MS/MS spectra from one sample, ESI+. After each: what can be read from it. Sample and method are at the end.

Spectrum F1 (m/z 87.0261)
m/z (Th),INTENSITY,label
57.056,238,
57.987,112,
58.996,92,C2H3S+ (C2H4 lost)
69.012,327,
69.073,131,
70.056,176,
70.996,98,C3H3S+ (CH4 lost)
72.002,999,
85.014,73,
87.026,422,precursor
Annotation: The ion is C4H7S+. Possibly formed in the source. Confidence 0.95. Retention time: 93 s.

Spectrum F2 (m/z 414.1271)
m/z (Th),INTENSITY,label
70.028,235,C3H4NO+
70.065,868,C4H8N+
72.080,513,C4H10N+
84.044,207,C4H6NO+
141.102,811,C7H13N2O+
148.061,518,C5H10NO4+
159.113,337,C7H15N2O2+
169.098,288,C6H18O3P+
187.108,226,C8H15N2O3+
215.140,999,C10H19N2O3+
Annotation: Likely formula C13H24N3O10P ([M+H]+, ion C13H25N3O10P+). Class: Polypeptides. Confidence 0.98. Retention time: 140 s.
Ranked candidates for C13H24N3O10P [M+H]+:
- CC(C)C(NC(=O)C(N)COP(=O)(O)O)C(=O)NC(CCC(=O)O)C(=O)O (in silico), p=0.22
- something else, p=0.78

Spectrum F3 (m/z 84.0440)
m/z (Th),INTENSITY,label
45.985,72,
50.014,80,
56.049,999,C3H6N+ (CO lost)
66.043,91,
67.016,178,
84.045,999,precursor
Annotation: The ion is C4H6NO+. Possibly formed in the source. Confidence 0.96. Retention time: 104 s.

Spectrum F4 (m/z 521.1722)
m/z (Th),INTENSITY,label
70.028,163,C3H4NO+
74.023,170,C2H4NO2+
84.044,999,C4H6NO+
85.047,179,
102.055,628,C4H8NO2+
130.049,205,C5H8NO3+
217.082,481,C8H13N2O5+
241.083,184,C10H13N2O5+
245.077,367,C9H13N2O6+
259.091,423,
Annotation: Likely formula C19H28N4O13 ([M+H]+, ion C19H29N4O13+). Class: Polypeptides. Confidence 0.97. Retention time: 122 s.
Ranked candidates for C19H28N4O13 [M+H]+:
- NC(CC(=O)O)C(=O)NC(CCC(=O)O)C(=O)NC(CCC(=O)O)C(=O)NC(CCC(=O)O)C(=O)O (in silico), p=0.07
- NC(CC(=O)NC(CCC(=O)O)C(=O)NC(CCC(=O)O)C(=O)NC(CCC(=O)O)C(=O)O)C(=O)O (in silico), p=0.03
- something else, p=0.90

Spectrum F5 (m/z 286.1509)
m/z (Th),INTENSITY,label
70.065,999,C4H8N+
84.044,939,C4H6NO+
112.087,245,C5H10N3+
116.070,478,C5H10NO2+
175.119,209,C6H15N4O2+
181.098,418,C9H13N2O2+
209.092,824,C10H13N2O3+ (CH7N3O lost)
227.102,990,
269.125,224,C11H17N4O4+ (NH3 lost)
286.151,977,precursor
Annotation: Likely formula C11H19N5O4 ([M+H]+, ion C11H20N5O4+). Class: Carboxylic acids and derivatives. Confidence 0.90. Retention time: 97 s.
Ranked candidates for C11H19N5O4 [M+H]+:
- cyclo(L-arginyl-glutamyl), N=C(N)NCCCC1NC(=O)C(CCC(=O)O)NC1=O, p=0.35
- NC(N)=NCCCC(NC(=O)C1CCC(=O)N1)C(=O)O, p=0.10
- something else, p=0.55

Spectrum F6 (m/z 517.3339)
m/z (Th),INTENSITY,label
84.044,109,C4H6NO+
84.081,999,C5H10N+
86.096,123,C5H12N+
129.103,419,C6H13N2O+
130.086,115,C6H12NO2+
147.113,68,C6H15N2O2+
258.145,168,C11H20N3O4+
276.156,263,C11H22N3O5+
371.230,78,
517.334,465,precursor
Annotation: Likely formula C23H44N6O7 ([M+H]+, ion C23H45N6O7+). Confidence 0.96. Retention time: 88 s.

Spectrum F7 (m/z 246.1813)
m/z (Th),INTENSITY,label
56.049,59,C3H6N+
70.065,789,C4H8N+
71.068,81,
72.080,76,C4H10N+
84.044,35,
84.081,999,C5H10N+
101.107,27,
130.087,45,C6H12NO2+
147.113,102,C6H15N2O2+ (C5H9NO lost)
229.154,32,
Annotation: Likely formula C11H23N3O3 ([M+H]+, ion C11H24N3O3+). Class: Carboxylic acids and derivatives. Confidence 0.93. Retention time: 81 s.
Ranked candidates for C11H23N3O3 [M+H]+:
- Lysylvaline, CC(C)C(NC(=O)C(N)CCCCN)C(=O)O, p=0.30
- Valyllysine, CC(C)C(N)C(=O)NC(CCCCN)C(=O)O, p=0.05
- something else, p=0.65

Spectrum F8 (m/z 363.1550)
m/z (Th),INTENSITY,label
91.055,565,C7H7+
95.050,243,C6H7O+
119.050,395,C8H7O+
123.044,400,C7H7O2+
136.076,905,C8H10NO+
137.078,75,
165.055,763,C9H9O3+
166.058,91,
182.081,999,C9H12NO3+
183.085,90,
Annotation: The ion is C18H23N2O6+. Class: Carboxylic acids and derivatives. Confidence 1.00. Retention time: 120 s.

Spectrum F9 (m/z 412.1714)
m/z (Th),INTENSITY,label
91.054,241,C7H7+
95.049,102,C6H7O+
119.049,259,C8H7O+
123.044,369,C7H7O2+
136.076,720,C8H10NO+
137.078,69,
165.055,414,C9H9O3+
166.058,102,
182.082,999,C9H12NO3+
183.085,136,
Annotation: Likely formula C18H25N3O8 ([M+H]+, ion C18H26N3O8+). Confidence 0.94. Retention time: 129 s.

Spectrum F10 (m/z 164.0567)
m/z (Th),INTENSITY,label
68.024,359,
84.081,94,
92.025,455,C4H2N3+ (C2H4N2O lost)
96.057,127,
119.035,811,C5H3N4+ (CH3NO lost)
120.041,127,
121.051,398,C5H5N4+ (HNCO lost)
137.047,86,C5H5N4O+ (HCN lost)
147.031,655,
164.056,999,precursor
Annotation: [M+H]+ of C6H5N5O. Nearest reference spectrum Pterin, Nc1nc2nccnc2c(=O)[nH]1; the fit is partial, so an isomer is as likely. Retention time: 147 s.

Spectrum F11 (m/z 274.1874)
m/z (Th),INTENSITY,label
60.055,61,
70.065,999,C4H8N+
72.081,73,C4H10N+
98.060,50,C5H8NO+
112.087,92,C5H10N3+
175.119,321,C6H15N4O2+ (C5H9NO lost)
214.155,36,
215.141,95,
257.162,70,
274.190,136,precursor
Annotation: Likely formula C11H23N5O3 ([M+H]+, ion C11H24N5O3+). Confidence 0.99. Retention time: 83 s.
Ranked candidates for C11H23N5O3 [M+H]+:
- Arg-Val, CC(C)C(NC(=O)C(N)CCCNC(=N)N)C(=O)O, p=0.20
- something else, p=0.80

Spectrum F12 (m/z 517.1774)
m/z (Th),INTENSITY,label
84.044,999,C4H6NO+
85.048,60,
86.097,80,C5H12N+
102.055,108,C4H8NO2+
130.050,264,C5H8NO3+
148.060,136,C5H10NO4+
241.082,383,C10H13N2O5+
259.093,717,C10H15N2O6+
260.097,78,
260.160,92,C11H22N3O4+
Annotation: The ion is C20H29N4O12+. Class: Carboxylic acids and derivatives. Confidence 0.92. Retention time: 134 s.

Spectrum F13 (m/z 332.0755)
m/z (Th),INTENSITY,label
72.080,24,
81.033,268,C5H5O+
82.036,24,
119.035,125,C5H3N4+
136.062,999,C5H6N5+ protonated adenine
137.058,27,
137.067,35,
159.112,42,
Annotation: C10H14N5O6P, seen as [M+H]+. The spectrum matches Deoxyadenosine monophosphate, Nc1ncnc2c1ncn2C1CC(O)C(COP(=O)(O)O)O1 (MSI level 2). (Nucleosides, nucleotides, and analogues > Purine nucleotides). Retention time: 118 s.

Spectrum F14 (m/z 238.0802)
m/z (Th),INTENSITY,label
56.050,101,C3H6N+
60.044,118,C2H6NO+
70.065,175,C4H8N+
72.081,341,C4H10N+
84.080,999,C5H10N+
102.056,76,C4H8NO2+
106.051,97,C3H8NO3+
129.103,158,C6H13N2O+
130.087,115,C6H12NO2+
147.113,135,
Annotation: The ion is C8H13N3NaO4+. Another ion of the same compound would help confirm this. Confidence 0.94. Retention time: 81 s.

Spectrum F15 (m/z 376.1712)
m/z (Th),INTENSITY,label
72.080,999,C4H10N+
84.044,472,C4H6NO+
86.096,110,C5H12N+
102.056,149,C4H8NO2+
129.103,103,C6H13N2O+
130.050,218,C5H8NO3+
148.061,162,C5H10NO4+
201.124,366,C9H17N2O3+
241.081,157,C10H13N2O5+
259.092,242,C10H15N2O6+
Annotation: Likely formula C15H25N3O8 ([M+H]+, ion C15H26N3O8+). Confidence 0.95. Retention time: 164 s.

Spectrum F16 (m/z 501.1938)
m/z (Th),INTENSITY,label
84.044,999,C4H6NO+
101.071,476,C4H9N2O+
102.055,113,C4H8NO2+
129.102,73,C6H13N2O+
133.062,105,C4H9N2O3+
227.066,143,C9H11N2O5+
241.082,168,C10H13N2O5+
243.109,79,C9H15N4O4+
244.094,255,C9H14N3O5+
258.110,83,
Annotation: Likely formula C19H28N6O10 ([M+H]+, ion C19H29N6O10+). Confidence 0.97. Retention time: 135 s.
Ranked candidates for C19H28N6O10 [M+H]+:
- NC(=O)CCC(NC(=O)C(CCC(=O)O)NC(=O)C1CCC(=O)N1)C(=O)NC(CC(N)=O)C(=O)O (in silico), p=0.22
- something else, p=0.78

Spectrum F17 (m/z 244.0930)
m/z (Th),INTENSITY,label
55.054,103,C4H7+
56.048,81,
70.065,275,C4H8N+
72.080,517,C4H10N+
84.044,999,C4H6NO+
84.081,141,C5H10N+
97.039,111,C4H5N2O+
112.051,128,C4H6N3O+
130.050,274,C5H8NO3+
139.051,371,C6H7N2O2+
Annotation: The ion is C9H14N3O5+. Confidence 0.96. Retention time: 89 s.

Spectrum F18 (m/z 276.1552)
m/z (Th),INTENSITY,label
60.044,176,C2H6NO+
69.069,91,
70.064,96,C4H8N+
72.080,103,C4H10N+
75.055,143,C2H7N2O+
84.045,85,C4H6NO+
84.080,87,
86.096,766,C5H12N+
131.082,235,C5H11N2O2+
143.118,999,C7H15N2O+
Annotation: Likely formula C11H21N3O5 ([M+H]+, ion C11H22N3O5+). Class: Polypeptides. Confidence 0.94. Retention time: 164 s.
Ranked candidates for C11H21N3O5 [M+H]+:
- Gly-Leu-Ser, CC(C)CC(NC(=O)CN)C(=O)NC(CO)C(=O)O, p=0.15
- something else, p=0.85

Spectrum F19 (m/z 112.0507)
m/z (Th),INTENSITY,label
52.017,88,C3H2N+ (CH4N2O lost)
70.065,221,
71.024,94,C2H3N2O+ (C2H3N lost)
84.081,78,
93.044,135,
94.041,344,C4H4N3+ (H2O lost)
94.065,80,
95.024,454,C4H3N2O+ (NH3 lost)
96.079,78,
112.050,999,precursor
Annotation: The ion is C4H6N3O+. Class: Diazines. Possibly formed in the source. Confidence 1.00. Retention time: 88 s.

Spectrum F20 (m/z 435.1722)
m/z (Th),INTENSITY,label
60.044,566,C2H6NO+
84.044,999,C4H6NO+
102.055,539,C4H8NO2+
130.049,156,C5H8NO3+
131.081,725,C5H11N2O2+
148.061,295,C5H10NO4+
159.076,489,C6H11N2O3+
201.087,230,C8H13N2O4+
241.082,254,C10H13N2O5+
259.093,590,C10H15N2O6+
Annotation: Likely formula C16H26N4O10 ([M+H]+, ion C16H27N4O10+). Class: Polypeptides. Confidence 0.99. Retention time: 96 s.
Ranked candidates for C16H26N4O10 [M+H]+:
- CC(NC(=O)C(N)CO)C(=O)NC(CCC(=O)O)C(=O)NC(CCC(=O)O)C(=O)O (in silico), p=0.13
- something else, p=0.87

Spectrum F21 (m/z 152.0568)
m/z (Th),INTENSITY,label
55.029,55,C2H3N2+ (C3H3N3O lost)
81.008,38,
82.040,34,
108.022,28,
110.035,999,C4H4N3O+ (CH2N2 lost)
135.030,303,C5H3N4O+ (NH3 lost)
136.014,457,
152.057,230,precursor
Annotation: The ion is C5H6N5O+. Confidence 1.00. Retention time: 128 s.

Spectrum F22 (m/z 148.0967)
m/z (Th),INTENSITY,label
56.049,999,C3H6N+ (C3H8O3 lost)
58.065,576,C3H8N+ (C3H6O3 lost)
59.048,257,C3H7O+ (C3H7NO2 lost)
74.023,606,C2H4NO2+ (C4H10O lost)
74.060,397,C3H8NO+ (C3H6O2 lost)
84.044,581,C4H6NO+ (C2H8O2 lost)
84.081,126,C5H10N+ (CH2O2 + H2O lost)
85.028,81,C4H5O2+ (C2H9NO lost)
102.055,649,C4H8NO2+ (C2H6O lost)
102.092,555,C5H12NO+ (CH2O2 lost)
Annotation: The ion is C6H14NO3+. Class: Carboxylic acids and derivatives. Confidence 1.00. Retention time: 106 s.

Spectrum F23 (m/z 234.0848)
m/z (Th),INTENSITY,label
56.049,288,C3H6N+
70.065,999,C4H8N+
81.043,362,C2H6N2Na+
82.053,500,
84.080,768,C5H10N+
86.096,355,C5H12N+
93.046,319,
110.070,942,
129.102,775,C6H13N2O+
152.058,345,C7H8N2O2+•
Annotation: Likely formula C9H13N3O3 ([M+Na]+, ion C9H13N3NaO3+). Class: Carboxylic acids and derivatives. Another ion of the same compound would help confirm this. Confidence 0.91. Retention time: 164 s.

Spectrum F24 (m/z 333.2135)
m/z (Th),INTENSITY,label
60.044,50,C2H6NO+
70.065,51,C4H8N+
72.081,97,C4H10N+
84.080,539,C5H10N+
118.086,78,C5H12NO2+
129.102,999,C6H13N2O+
130.107,60,
171.113,54,C8H15N2O2+
216.135,137,C9H18N3O3+
246.181,56,C11H24N3O3+ (C3H5NO2 lost)
Annotation: Likely formula C14H28N4O5 ([M+H]+, ion C14H29N4O5+). Class: Polypeptides. Confidence 0.97. Retention time: 92 s.
Ranked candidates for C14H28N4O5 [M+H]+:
- Ser-Lys-Val, CC(C)C(NC(=O)C(CCCCN)NC(=O)C(N)CO)C(=O)O, p=0.44
- something else, p=0.56

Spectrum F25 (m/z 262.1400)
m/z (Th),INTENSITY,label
55.054,113,C4H7+
72.080,758,C4H10N+
73.084,35,
88.039,22,
106.051,39,
129.102,999,C6H13N2O+
130.105,67,
157.098,45,C7H13N2O2+
Annotation: Likely formula C10H19N3O5 ([M+H]+, ion C10H20N3O5+). Confidence 0.98. Retention time: 97 s.
Ranked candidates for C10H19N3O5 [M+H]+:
- Gly-Val-Ser, CC(C)C(NC(=O)CN)C(=O)NC(CO)C(=O)O, p=0.23
- Val-Gly-Ser, CC(C)C(N)C(=O)NCC(=O)NC(CO)C(=O)O, p=0.06
- something else, p=0.71

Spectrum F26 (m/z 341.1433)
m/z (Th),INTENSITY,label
70.065,264,C4H8N+
72.080,89,C4H10N+
97.027,147,C3H3N3O+•
110.073,118,
142.048,110,C4H9NNaO3+
179.043,686,C6H8N2NaO3+
222.085,125,C8H13N3NaO3+
240.096,999,C8H15N3NaO4+
279.144,126,C11H20N4NaO3+ (CH2O3 lost)
341.144,240,precursor
Annotation: Likely formula C12H22N4O6 ([M+Na]+, ion C12H22N4NaO6+). Confidence 0.94. Retention time: 83 s.
Ranked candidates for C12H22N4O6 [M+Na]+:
- Ala-Gln-Thr, CC(N)C(=O)NC(CCC(N)=O)C(=O)NC(C(=O)O)C(C)O, p=0.26
- something else, p=0.74

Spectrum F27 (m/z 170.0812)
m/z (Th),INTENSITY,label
77.038,194,C6H5+ (C2H7NO3 lost)
80.049,126,C5H6N+ (C3H6O3 lost)
106.066,75,C7H8N+ (CH2O2 + H2O lost)
124.076,85,C7H10NO+ (CH2O2 lost)
134.060,907,C8H8NO+ (2 H2O lost)
135.064,57,
141.041,100,
152.009,58,
152.071,999,C8H10NO2+ (H2O lost)
153.074,113,
Annotation: Likely formula C8H11NO3 ([M+H]+, ion C8H12NO3+). Confidence 0.99. Retention time: 107 s.
Ranked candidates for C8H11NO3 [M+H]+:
- pyridoxine, Cc1ncc(CO)c(CO)c1O, p=0.49
- 5,6-bis(hydroxymethyl)-2-methylpyridin-3-ol, Cc1nc(CO)c(CO)cc1O, p=0.08
- 2,5-bis(hydroxymethyl)-4-methylpyridin-3-ol, Cc1c(CO)cnc(CO)c1O, p=0.04
- 3,5-bis(hydroxymethyl)-6-methyl-1H-pyridin-2-one, Cc1[nH]c(=O)c(CO)cc1CO, p=0.04
- [4,5-bis(hydroxymethyl)-3-pyridinyl]methanol, OCc1cncc(CO)c1CO, p=0.04
- something else, p=0.31

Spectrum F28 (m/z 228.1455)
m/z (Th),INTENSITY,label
70.065,118,C4H8N+
98.061,93,C5H8NO+
99.056,89,C4H7N2O+
112.051,43,C4H6N3O+
141.102,371,C7H13N2O+ (C2H5N3O lost)
150.059,84,
169.097,999,C8H13N2O2+ (CH5N3 lost)
170.101,102,
211.119,62,C9H15N4O2+ (NH3 lost)
228.145,152,precursor
Annotation: Likely formula C9H17N5O2 ([M+H]+, ion C9H18N5O2+). Class: Carboxylic acids and derivatives. Confidence 0.99. Retention time: 98 s.

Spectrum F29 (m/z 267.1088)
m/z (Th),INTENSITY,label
83.060,114,C4H7N2+
84.044,306,C4H6NO+
110.071,999,C5H8N3+
156.077,767,C6H10N3O2+
166.062,132,C7H8N3O2+
176.082,188,C9H10N3O+ (C2H5NO3 lost)
221.104,455,C10H13N4O2+ (CH2O2 lost)
222.106,67,
249.099,148,C11H13N4O3+ (H2O lost)
267.110,98,precursor
Annotation: The ion is C11H15N4O4+. Class: Carboxylic acids and derivatives. Confidence 1.00. Retention time: 83 s.

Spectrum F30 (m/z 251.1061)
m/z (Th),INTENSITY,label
56.049,199,C3H6N+
57.033,108,C3H5O+
70.065,115,C4H8N+
74.060,999,C3H8NO+
84.044,156,C4H6NO+
84.081,144,C5H10N+
104.053,160,C4H10NS+
110.072,110,
150.058,637,C5H12NO2S+
190.052,156,
Annotation: [M+H]+ of C9H18N2O4S. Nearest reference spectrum Thr-Met, CSCCC(NC(=O)C(N)C(C)O)C(=O)O; the fit is partial, so an isomer is as likely. Retention time: 140 s.

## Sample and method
Sample origin: Pseudomonas aeruginosa
MS platform: timsTOF Pro
This injection: time: grown to OD600 about 2; material: bacterial cell pellet; extract: methanol; strain: isolate CH2682; medium: LB medium; method: reversed-phase C18 LC-MS, ESI positive, timsTOF Pro
Project: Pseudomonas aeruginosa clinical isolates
